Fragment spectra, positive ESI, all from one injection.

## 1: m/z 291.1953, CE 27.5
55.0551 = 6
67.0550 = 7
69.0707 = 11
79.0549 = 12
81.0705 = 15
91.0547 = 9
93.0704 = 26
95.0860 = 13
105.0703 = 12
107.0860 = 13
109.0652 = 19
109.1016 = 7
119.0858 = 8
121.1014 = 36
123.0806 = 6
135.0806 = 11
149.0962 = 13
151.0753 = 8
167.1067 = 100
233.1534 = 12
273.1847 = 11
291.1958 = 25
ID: Ion formula C18H27O3+; adduct and structure open.
Peak formulas, by exact mass: 55.0551 C4H7+; 67.0550 C5H7+; 69.0707 C5H9+; 79.0549 C6H7+; 81.0705 C6H9+; 91.0547 C7H7+; 93.0704 C7H9+; 95.0860 C7H11+; 105.0703 C8H9+; 107.0860 C8H11+; 109.0652 C7H9O+; 109.1016 C8H13+; 119.0858 C9H11+; 121.1014 C9H13+; 123.0806 C8H11O+; 135.0806 C9H11O+; 149.0962 C10H13O+; 151.0753 C9H11O2+; 167.1067 C10H15O2+; 233.1534 C15H21O2+ (C3H6O lost); 273.1847 C18H25O2+ (H2O lost); 291.1958 precursor

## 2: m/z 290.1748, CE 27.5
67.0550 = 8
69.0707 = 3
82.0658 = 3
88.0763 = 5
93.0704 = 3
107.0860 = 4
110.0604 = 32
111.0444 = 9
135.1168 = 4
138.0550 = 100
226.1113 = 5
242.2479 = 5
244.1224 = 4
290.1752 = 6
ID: Ion formula C17H24NO3+; adduct and structure open.
Peak formulas, by exact mass: 67.0550 C5H7+; 88.0763 C4H10NO+; 110.0604 C6H8NO+; 111.0444 C6H7O2+; 138.0550 C7H8NO2+; 290.1752 precursor

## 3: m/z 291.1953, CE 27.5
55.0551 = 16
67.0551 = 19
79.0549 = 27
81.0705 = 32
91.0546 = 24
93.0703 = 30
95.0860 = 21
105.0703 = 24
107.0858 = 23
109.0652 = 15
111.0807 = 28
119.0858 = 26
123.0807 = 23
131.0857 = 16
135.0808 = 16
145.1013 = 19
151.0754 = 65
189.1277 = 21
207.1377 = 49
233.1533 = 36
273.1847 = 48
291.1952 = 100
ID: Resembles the [M+H-H2O]+ spectrum of FA 18:4;O (m/z 275.2006); the precursor differs by +O. That gives C18H27O3+. The formula is firmer than the structure.
Peak formulas, by exact mass: 55.0551 C4H7+; 67.0551 C5H7+; 79.0549 C6H7+; 81.0705 C6H9+; 91.0546 C7H7+; 93.0703 C7H9+; 95.0860 C7H11+; 105.0703 C8H9+; 107.0858 C8H11+; 109.0652 C7H9O+; 111.0807 C7H11O+; 119.0858 C9H11+; 123.0807 C8H11O+; 131.0857 C10H11+; 135.0808 C9H11O+; 145.1013 C11H13+; 151.0754 C9H11O2+; 189.1277 C13H17O+; 273.1847 C18H25O2+ (H2O lost); 291.1952 precursor

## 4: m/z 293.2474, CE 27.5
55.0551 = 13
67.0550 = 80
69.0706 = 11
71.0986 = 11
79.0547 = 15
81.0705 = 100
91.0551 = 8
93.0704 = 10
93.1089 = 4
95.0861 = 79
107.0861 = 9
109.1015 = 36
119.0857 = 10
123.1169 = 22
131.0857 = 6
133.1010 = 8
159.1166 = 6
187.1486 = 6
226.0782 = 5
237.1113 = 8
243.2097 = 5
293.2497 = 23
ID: Ion formula C19H33O2+; adduct and structure open. Class: Fatty Acyls.
Peak formulas, by exact mass: 55.0551 C4H7+; 67.0550 C5H7+; 69.0706 C5H9+; 79.0547 C6H7+; 81.0705 C6H9+; 91.0551 C7H7+; 93.0704 C7H9+; 95.0861 C7H11+; 107.0861 C8H11+; 109.1015 C8H13+; 119.0857 C9H11+; 123.1169 C9H15+; 131.0857 C10H11+; 133.1010 C10H13+; 159.1166 C12H15+; 293.2497 precursor

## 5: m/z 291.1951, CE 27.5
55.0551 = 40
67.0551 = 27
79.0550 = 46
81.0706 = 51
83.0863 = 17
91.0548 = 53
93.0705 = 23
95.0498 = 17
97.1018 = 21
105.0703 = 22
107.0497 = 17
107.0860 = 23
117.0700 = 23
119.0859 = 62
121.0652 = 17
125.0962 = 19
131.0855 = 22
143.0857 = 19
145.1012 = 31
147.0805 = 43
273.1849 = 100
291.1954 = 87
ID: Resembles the [M+H]+ spectrum of FA 18:4;O (m/z 293.2111); the precursor differs by -H2. That gives C18H26O3 ([M+H]+). Reads as two fewer hydrogens (one more ring or double bond). The formula is firmer than the structure.
Peak formulas, by exact mass: 55.0551 C4H7+; 67.0551 C5H7+; 79.0550 C6H7+; 81.0706 C6H9+; 83.0863 C6H11+; 91.0548 C7H7+; 93.0705 C7H9+; 95.0498 C6H7O+; 97.1018 C7H13+; 105.0703 C8H9+; 107.0497 C7H7O+; 107.0860 C8H11+; 117.0700 C9H9+; 119.0859 C9H11+; 121.0652 C8H9O+; 125.0962 C8H13O+; 131.0855 C10H11+; 143.0857 C11H11+; 145.1012 C11H13+; 147.0805 C10H11O+; 273.1849 C18H25O2+ (H2O lost); 291.1954 precursor

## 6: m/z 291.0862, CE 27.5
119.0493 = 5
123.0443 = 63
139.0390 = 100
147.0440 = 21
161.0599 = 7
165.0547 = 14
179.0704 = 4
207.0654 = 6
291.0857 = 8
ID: epicatechin, C15H14O6, [M+H]+, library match (level 2). SMILES c1(C2Oc3cc(O)cc(O)c3CC2O)ccc(O)c(O)c1 The isomer 3`,4,4`,5,7-Pentahydroxyflavan (Oc1cc(O)c2c(c1)OC(c1ccc(O)c(O)c1)CC2O) fits about as well.
Peak formulas, by exact mass: 119.0493 C8H7O+; 123.0443 C7H7O2+; 139.0390 C7H7O3+; 147.0440 C9H7O2+; 161.0599 C10H9O2+; 165.0547 C9H9O3+; 179.0704 C10H11O3+; 207.0654 C11H11O4+ (C4H4O2 lost); 291.0857 precursor

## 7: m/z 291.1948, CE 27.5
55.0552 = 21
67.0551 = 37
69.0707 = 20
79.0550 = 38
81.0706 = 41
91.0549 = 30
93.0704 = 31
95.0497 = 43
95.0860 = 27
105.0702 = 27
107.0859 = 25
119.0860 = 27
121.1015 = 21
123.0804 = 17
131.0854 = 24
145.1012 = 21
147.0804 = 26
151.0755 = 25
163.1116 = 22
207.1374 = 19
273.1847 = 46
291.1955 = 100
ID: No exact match. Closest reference: FA 18:3;O2 ([M+H-H2O]+ 293.2111), shifted by -2.0157 (-H2). That gives C18H27O3+. The formula is firmer than the structure.
Peak formulas, by exact mass: 55.0552 C4H7+; 67.0551 C5H7+; 69.0707 C5H9+; 79.0550 C6H7+; 81.0706 C6H9+; 91.0549 C7H7+; 93.0704 C7H9+; 95.0497 C6H7O+; 95.0860 C7H11+; 105.0702 C8H9+; 107.0859 C8H11+; 119.0860 C9H11+; 121.1015 C9H13+; 123.0804 C8H11O+; 131.0854 C10H11+; 145.1012 C11H13+; 147.0804 C10H11O+; 163.1116 C11H15O+; 273.1847 C18H25O2+ (H2O lost); 291.1955 precursor

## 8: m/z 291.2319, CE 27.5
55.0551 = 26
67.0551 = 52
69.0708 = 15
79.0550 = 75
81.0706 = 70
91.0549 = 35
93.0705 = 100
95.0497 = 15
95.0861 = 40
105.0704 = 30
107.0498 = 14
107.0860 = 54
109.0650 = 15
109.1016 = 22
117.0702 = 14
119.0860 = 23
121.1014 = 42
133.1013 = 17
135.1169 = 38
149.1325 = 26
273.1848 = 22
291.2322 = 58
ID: Ion formula C19H31O2+; adduct and structure open.
Peak formulas, by exact mass: 55.0551 C4H7+; 67.0551 C5H7+; 69.0708 C5H9+; 79.0550 C6H7+; 81.0706 C6H9+; 91.0549 C7H7+; 93.0705 C7H9+; 95.0497 C6H7O+; 95.0861 C7H11+; 105.0704 C8H9+; 107.0498 C7H7O+; 107.0860 C8H11+; 109.0650 C7H9O+; 109.1016 C8H13+; 117.0702 C9H9+; 119.0860 C9H11+; 121.1014 C9H13+; 133.1013 C10H13+; 135.1169 C10H15+; 149.1325 C11H17+; 291.2322 precursor

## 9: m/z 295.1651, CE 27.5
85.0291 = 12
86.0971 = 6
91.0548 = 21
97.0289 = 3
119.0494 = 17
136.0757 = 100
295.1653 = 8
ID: [M+H]+ of C15H22N2O4: H-Tyr-Leu-OH, CC(C)CC(NC(=O)C(N)Cc1ccc(O)cc1)C(=O)O, or an isomer much like it. Class: Carboxylic acids and derivatives.
Structure candidates for C15H22N2O4 [M+H]+, most likely first: H-Tyr-Leu-OH, CC(C)CC(NC(=O)C(N)Cc1ccc(O)cc1)C(=O)O 39%; H-Tyr-Ile-OH, CCC(C)C(NC(=O)C(N)Cc1ccc(O)cc1)C(=O)O 9%; other 52%
Peak formulas, by exact mass: 85.0291 C4H5O2+; 86.0971 C5H12N+; 91.0548 C7H7+; 119.0494 C8H7O+; 136.0757 C8H10NO+; 295.1653 precursor

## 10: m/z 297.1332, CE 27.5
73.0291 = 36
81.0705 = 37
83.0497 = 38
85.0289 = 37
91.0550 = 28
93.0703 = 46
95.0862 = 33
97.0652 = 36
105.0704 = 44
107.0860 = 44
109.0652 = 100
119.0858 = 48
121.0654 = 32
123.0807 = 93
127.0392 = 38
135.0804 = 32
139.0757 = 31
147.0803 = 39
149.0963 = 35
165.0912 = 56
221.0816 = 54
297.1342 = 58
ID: Likely formula C15H20O6 ([M+H]+, ion C15H21O6+).
Peak formulas, by exact mass: 73.0291 C3H5O2+; 81.0705 C6H9+; 83.0497 C5H7O+; 85.0289 C4H5O2+; 91.0550 C7H7+; 93.0703 C7H9+; 95.0862 C7H11+; 97.0652 C6H9O+; 105.0704 C8H9+; 107.0860 C8H11+; 109.0652 C7H9O+; 119.0858 C9H11+; 121.0654 C8H9O+; 123.0807 C8H11O+; 127.0392 C6H7O3+; 135.0804 C9H11O+; 139.0757 C8H11O2+; 147.0803 C10H11O+; 149.0963 C10H13O+; 165.0912 C10H13O2+; 221.0816 C12H13O4+ (C3H8O2 lost); 297.1342 precursor

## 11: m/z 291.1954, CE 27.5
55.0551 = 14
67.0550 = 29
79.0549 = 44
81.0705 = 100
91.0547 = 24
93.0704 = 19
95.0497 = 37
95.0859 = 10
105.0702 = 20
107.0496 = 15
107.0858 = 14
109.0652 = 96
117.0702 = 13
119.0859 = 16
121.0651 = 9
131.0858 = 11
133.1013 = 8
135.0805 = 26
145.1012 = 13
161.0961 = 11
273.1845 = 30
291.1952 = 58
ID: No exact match. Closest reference: FA 18:3;O2 ([M+H-H2O]+ 293.2111), shifted by -2.0157 (-H2). That gives C18H27O3+. Treat the relationship as a lead only.
Peak formulas, by exact mass: 55.0551 C4H7+; 67.0550 C5H7+; 79.0549 C6H7+; 81.0705 C6H9+; 91.0547 C7H7+; 93.0704 C7H9+; 95.0497 C6H7O+; 95.0859 C7H11+; 105.0702 C8H9+; 107.0496 C7H7O+; 107.0858 C8H11+; 109.0652 C7H9O+; 117.0702 C9H9+; 119.0859 C9H11+; 121.0651 C8H9O+; 131.0858 C10H11+; 133.1013 C10H13+; 135.0805 C9H11O+; 145.1012 C11H13+; 161.0961 C11H13O+; 273.1845 C18H25O2+ (H2O lost); 291.1952 precursor

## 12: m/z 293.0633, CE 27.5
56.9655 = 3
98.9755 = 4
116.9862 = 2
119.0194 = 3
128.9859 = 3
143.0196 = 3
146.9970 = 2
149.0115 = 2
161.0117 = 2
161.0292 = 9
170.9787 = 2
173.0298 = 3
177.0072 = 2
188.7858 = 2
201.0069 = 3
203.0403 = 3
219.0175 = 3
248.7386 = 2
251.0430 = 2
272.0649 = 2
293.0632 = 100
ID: Unknown.

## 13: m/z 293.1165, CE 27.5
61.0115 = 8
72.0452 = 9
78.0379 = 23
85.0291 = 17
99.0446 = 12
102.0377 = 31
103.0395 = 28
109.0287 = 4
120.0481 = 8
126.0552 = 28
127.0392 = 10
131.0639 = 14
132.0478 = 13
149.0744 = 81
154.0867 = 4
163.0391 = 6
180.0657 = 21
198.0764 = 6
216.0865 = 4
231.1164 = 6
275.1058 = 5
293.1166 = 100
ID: Ion formula C11H21N2O5S+; adduct and structure open.
Peak formulas, by exact mass: 61.0115 C2H5S+; 72.0452 C3H6NO+; 78.0379 C2H8NS+; 85.0291 C4H5O2+; 99.0446 C5H7O2+; 102.0377 C4H8NS+; 103.0395 C4H7O3+; 109.0287 C6H5O2+; 120.0481 C4H10NOS+; 126.0552 C6H8NO2+; 127.0392 C6H7O3+; 131.0639 C5H11N2S+; 132.0478 C5H10NOS+; 149.0744 C5H13N2OS+; 154.0867 C8H12NO2+; 163.0391 C9H7O3+; 180.0657 C9H10NO3+; 198.0764 C9H12NO4+ (C2H9NOS lost); 216.0865 C9H14NO5+ (C2H7NS lost); 231.1164 C10H19N2O2S+ (CH2O3 lost); 275.1058 C11H19N2O4S+ (H2O lost); 293.1166 precursor

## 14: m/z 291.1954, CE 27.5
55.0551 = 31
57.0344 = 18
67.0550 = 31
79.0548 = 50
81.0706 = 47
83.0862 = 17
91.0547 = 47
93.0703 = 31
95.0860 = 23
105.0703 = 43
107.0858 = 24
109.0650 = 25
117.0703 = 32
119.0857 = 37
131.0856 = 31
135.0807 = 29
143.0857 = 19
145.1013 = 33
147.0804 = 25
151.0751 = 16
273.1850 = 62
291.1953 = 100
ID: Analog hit: FA 18:4;O | [M+H]+ | delta -2.0157 | -H2. That gives C18H26O3 ([M+H]+). Probably two fewer hydrogens (one more ring or double bond); the site is not known. The scaffold is a hypothesis.
Peak formulas, by exact mass: 55.0551 C4H7+; 67.0550 C5H7+; 79.0548 C6H7+; 81.0706 C6H9+; 83.0862 C6H11+; 91.0547 C7H7+; 93.0703 C7H9+; 95.0860 C7H11+; 105.0703 C8H9+; 107.0858 C8H11+; 109.0650 C7H9O+; 117.0703 C9H9+; 119.0857 C9H11+; 131.0856 C10H11+; 135.0807 C9H11O+; 143.0857 C11H11+; 145.1013 C11H13+; 147.0804 C10H11O+; 273.1850 C18H25O2+ (H2O lost); 291.1953 precursor

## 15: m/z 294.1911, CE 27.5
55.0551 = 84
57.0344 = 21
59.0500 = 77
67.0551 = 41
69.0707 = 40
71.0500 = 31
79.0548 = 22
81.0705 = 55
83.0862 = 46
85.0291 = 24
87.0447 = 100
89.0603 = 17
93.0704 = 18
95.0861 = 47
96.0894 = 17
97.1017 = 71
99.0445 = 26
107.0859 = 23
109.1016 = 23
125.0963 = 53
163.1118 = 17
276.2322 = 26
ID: Likely formula C13H24O6 ([M+NH4]+, ion C13H28NO6+).
Peak formulas, by exact mass: 55.0551 C4H7+; 57.0344 C3H5O+; 59.0500 C3H7O+; 67.0551 C5H7+; 69.0707 C5H9+; 71.0500 C4H7O+; 79.0548 C6H7+; 81.0705 C6H9+; 83.0862 C6H11+; 85.0291 C4H5O2+; 87.0447 C4H7O2+; 89.0603 C4H9O2+; 93.0704 C7H9+; 95.0861 C7H11+; 97.1017 C7H13+; 99.0445 C5H7O2+; 107.0859 C8H11+; 109.1016 C8H13+; 125.0963 C8H13O+; 163.1118 C11H15O+

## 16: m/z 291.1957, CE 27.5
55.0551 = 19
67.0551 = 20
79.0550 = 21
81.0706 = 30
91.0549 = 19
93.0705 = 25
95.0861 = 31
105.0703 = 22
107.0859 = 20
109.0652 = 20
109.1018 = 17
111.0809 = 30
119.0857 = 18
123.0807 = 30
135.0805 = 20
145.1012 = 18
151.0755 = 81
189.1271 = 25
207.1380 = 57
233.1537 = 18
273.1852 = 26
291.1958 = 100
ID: Ion formula C18H27O3+; adduct and structure open.
Peak formulas, by exact mass: 55.0551 C4H7+; 67.0551 C5H7+; 79.0550 C6H7+; 81.0706 C6H9+; 91.0549 C7H7+; 93.0705 C7H9+; 95.0861 C7H11+; 105.0703 C8H9+; 107.0859 C8H11+; 109.0652 C7H9O+; 109.1018 C8H13+; 111.0809 C7H11O+; 119.0857 C9H11+; 123.0807 C8H11O+; 135.0805 C9H11O+; 145.1012 C11H13+; 151.0755 C9H11O2+; 189.1271 C13H17O+; 207.1380 C13H19O2+ (C5H8O lost); 233.1537 C15H21O2+ (C3H6O lost); 273.1852 C18H25O2+ (H2O lost); 291.1958 precursor

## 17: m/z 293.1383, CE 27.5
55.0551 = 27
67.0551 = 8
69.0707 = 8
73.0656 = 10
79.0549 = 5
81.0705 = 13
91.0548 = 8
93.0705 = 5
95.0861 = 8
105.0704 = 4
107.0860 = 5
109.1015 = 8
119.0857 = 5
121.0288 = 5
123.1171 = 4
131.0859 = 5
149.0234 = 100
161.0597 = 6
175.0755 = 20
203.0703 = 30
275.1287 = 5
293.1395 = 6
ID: Ion formula C16H21O5+; adduct and structure open.
Peak formulas, by exact mass: 55.0551 C4H7+; 67.0551 C5H7+; 69.0707 C5H9+; 73.0656 C4H9O+; 79.0549 C6H7+; 81.0705 C6H9+; 91.0548 C7H7+; 93.0705 C7H9+; 95.0861 C7H11+; 105.0704 C8H9+; 107.0860 C8H11+; 109.1015 C8H13+; 119.0857 C9H11+; 121.0288 C7H5O2+; 123.1171 C9H15+; 131.0859 C10H11+; 149.0234 C8H5O3+; 161.0597 C10H9O2+; 175.0755 C11H11O2+; 203.0703 C12H11O3+ (C4H10O2 lost); 275.1287 C16H19O4+ (H2O lost); 293.1395 precursor

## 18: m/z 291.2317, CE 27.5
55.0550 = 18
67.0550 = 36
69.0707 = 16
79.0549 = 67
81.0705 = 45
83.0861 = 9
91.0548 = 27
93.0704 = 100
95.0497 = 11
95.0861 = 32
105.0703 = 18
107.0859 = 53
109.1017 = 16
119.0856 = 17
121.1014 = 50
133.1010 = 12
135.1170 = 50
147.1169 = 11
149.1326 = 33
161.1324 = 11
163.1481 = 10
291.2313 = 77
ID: Ion formula C19H31O2+; adduct and structure open. Class: Fatty Acyls.
Peak formulas, by exact mass: 55.0550 C4H7+; 67.0550 C5H7+; 69.0707 C5H9+; 79.0549 C6H7+; 81.0705 C6H9+; 83.0861 C6H11+; 91.0548 C7H7+; 93.0704 C7H9+; 95.0497 C6H7O+; 95.0861 C7H11+; 105.0703 C8H9+; 107.0859 C8H11+; 109.1017 C8H13+; 119.0856 C9H11+; 121.1014 C9H13+; 133.1010 C10H13+; 135.1170 C10H15+; 147.1169 C11H15+; 149.1326 C11H17+; 161.1324 C12H17+; 163.1481 C12H19+; 291.2313 precursor

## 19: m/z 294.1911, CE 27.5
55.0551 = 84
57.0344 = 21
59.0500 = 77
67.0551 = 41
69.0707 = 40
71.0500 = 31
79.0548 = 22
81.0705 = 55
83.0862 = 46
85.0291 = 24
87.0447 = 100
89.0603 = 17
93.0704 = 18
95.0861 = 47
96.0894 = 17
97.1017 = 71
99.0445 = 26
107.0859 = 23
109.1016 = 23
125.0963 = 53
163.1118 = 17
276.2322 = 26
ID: Likely formula C13H24O6 ([M+NH4]+, ion C13H28NO6+).
Peak formulas, by exact mass: 55.0551 C4H7+; 57.0344 C3H5O+; 59.0500 C3H7O+; 67.0551 C5H7+; 69.0707 C5H9+; 71.0500 C4H7O+; 79.0548 C6H7+; 81.0705 C6H9+; 83.0862 C6H11+; 85.0291 C4H5O2+; 87.0447 C4H7O2+; 89.0603 C4H9O2+; 93.0704 C7H9+; 95.0861 C7H11+; 97.1017 C7H13+; 99.0445 C5H7O2+; 107.0859 C8H11+; 109.1016 C8H13+; 125.0963 C8H13O+; 163.1118 C11H15O+

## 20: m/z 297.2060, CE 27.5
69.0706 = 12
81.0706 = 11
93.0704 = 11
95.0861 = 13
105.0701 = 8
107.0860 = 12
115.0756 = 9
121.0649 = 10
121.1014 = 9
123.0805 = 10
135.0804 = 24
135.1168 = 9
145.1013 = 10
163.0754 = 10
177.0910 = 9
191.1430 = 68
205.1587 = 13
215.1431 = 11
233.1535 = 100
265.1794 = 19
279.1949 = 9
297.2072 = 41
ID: Ion formula C17H29O4+; adduct and structure open.
Peak formulas, by exact mass: 69.0706 C5H9+; 81.0706 C6H9+; 93.0704 C7H9+; 95.0861 C7H11+; 105.0701 C8H9+; 107.0860 C8H11+; 115.0756 C6H11O2+; 121.0649 C8H9O+; 121.1014 C9H13+; 123.0805 C8H11O+; 135.0804 C9H11O+; 135.1168 C10H15+; 145.1013 C11H13+; 163.0754 C10H11O2+; 191.1430 C13H19O+; 205.1587 C14H21O+ (C3H8O3 lost); 215.1431 C15H19O+ (C2H10O3 lost); 233.1535 C15H21O2+ (C2H8O2 lost); 265.1794 C16H25O3+ (CH4O lost); 297.2072 precursor

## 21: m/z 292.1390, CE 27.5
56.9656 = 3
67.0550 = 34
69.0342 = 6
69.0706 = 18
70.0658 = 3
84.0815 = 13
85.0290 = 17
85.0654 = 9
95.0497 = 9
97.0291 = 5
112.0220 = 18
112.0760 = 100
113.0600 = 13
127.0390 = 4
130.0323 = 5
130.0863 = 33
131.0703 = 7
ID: Ion formula C12H22NO7+; adduct and structure open.
Peak formulas, by exact mass: 67.0550 C5H7+; 69.0342 C4H5O+; 69.0706 C5H9+; 84.0815 C5H10N+; 85.0290 C4H5O2+; 85.0654 C5H9O+; 95.0497 C6H7O+; 97.0291 C5H5O2+; 112.0760 C6H10NO+; 113.0600 C6H9O2+; 127.0390 C6H7O3+; 130.0863 C6H12NO2+; 131.0703 C6H11O3+

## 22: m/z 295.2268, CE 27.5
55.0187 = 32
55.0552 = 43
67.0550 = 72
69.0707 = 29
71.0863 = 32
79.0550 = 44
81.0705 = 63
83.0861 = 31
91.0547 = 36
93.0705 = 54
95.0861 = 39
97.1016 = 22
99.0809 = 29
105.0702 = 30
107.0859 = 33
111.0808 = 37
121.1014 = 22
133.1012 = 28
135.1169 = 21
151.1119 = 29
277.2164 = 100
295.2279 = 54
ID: Ion formula C18H31O3+; adduct and structure open.
Peak formulas, by exact mass: 55.0187 C3H3O+; 55.0552 C4H7+; 67.0550 C5H7+; 69.0707 C5H9+; 71.0863 C5H11+; 79.0550 C6H7+; 81.0705 C6H9+; 83.0861 C6H11+; 91.0547 C7H7+; 93.0705 C7H9+; 95.0861 C7H11+; 97.1016 C7H13+; 99.0809 C6H11O+; 105.0702 C8H9+; 107.0859 C8H11+; 111.0808 C7H11O+; 121.1014 C9H13+; 133.1012 C10H13+; 135.1169 C10H15+; 151.1119 C10H15O+; 277.2164 C18H29O2+ (H2O lost); 295.2279 precursor

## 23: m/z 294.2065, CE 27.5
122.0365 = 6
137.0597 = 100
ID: Ion formula C17H28NO3+; adduct and structure open. Class: Phenols.
Peak formulas, by exact mass: 137.0597 C8H9O2+

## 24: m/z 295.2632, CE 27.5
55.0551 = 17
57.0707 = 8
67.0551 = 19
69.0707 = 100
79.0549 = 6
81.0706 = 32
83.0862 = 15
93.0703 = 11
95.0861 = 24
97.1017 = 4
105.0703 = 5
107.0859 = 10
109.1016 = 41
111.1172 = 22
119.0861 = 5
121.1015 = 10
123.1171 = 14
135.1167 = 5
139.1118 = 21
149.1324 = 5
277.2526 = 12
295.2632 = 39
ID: Ion formula C19H35O2+; adduct and structure open.
Peak formulas, by exact mass: 55.0551 C4H7+; 57.0707 C4H9+; 67.0551 C5H7+; 69.0707 C5H9+; 79.0549 C6H7+; 81.0706 C6H9+; 83.0862 C6H11+; 93.0703 C7H9+; 95.0861 C7H11+; 97.1017 C7H13+; 105.0703 C8H9+; 107.0859 C8H11+; 109.1016 C8H13+; 111.1172 C8H15+; 119.0861 C9H11+; 121.1015 C9H13+; 123.1171 C9H15+; 135.1167 C10H15+; 139.1118 C9H15O+; 149.1324 C11H17+; 277.2526 C19H33O+ (H2O lost); 295.2632 precursor

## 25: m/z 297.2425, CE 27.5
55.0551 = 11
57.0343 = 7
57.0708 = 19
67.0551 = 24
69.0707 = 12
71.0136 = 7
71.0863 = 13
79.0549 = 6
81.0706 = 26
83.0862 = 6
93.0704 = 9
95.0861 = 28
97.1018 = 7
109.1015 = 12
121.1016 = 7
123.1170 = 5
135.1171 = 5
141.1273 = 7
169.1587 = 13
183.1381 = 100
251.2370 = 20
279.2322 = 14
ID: Ion formula C18H33O3+; adduct and structure open.
Peak formulas, by exact mass: 55.0551 C4H7+; 57.0343 C3H5O+; 57.0708 C4H9+; 67.0551 C5H7+; 69.0707 C5H9+; 71.0136 C3H3O2+; 71.0863 C5H11+; 79.0549 C6H7+; 81.0706 C6H9+; 83.0862 C6H11+; 93.0704 C7H9+; 95.0861 C7H11+; 97.1018 C7H13+; 109.1015 C8H13+; 121.1016 C9H13+; 123.1170 C9H15+; 135.1171 C10H15+; 141.1273 C9H17O+; 169.1587 C11H21O+; 183.1381 C11H19O2+; 251.2370 C17H31O+ (CH2O2 lost); 279.2322 C18H31O2+ (H2O lost)

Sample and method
Study organism: Causonis japonica
Acquired on: Q Exactive
Data set: Reference metabolome of Causonis japonica, several tissues, redundant spectra removed
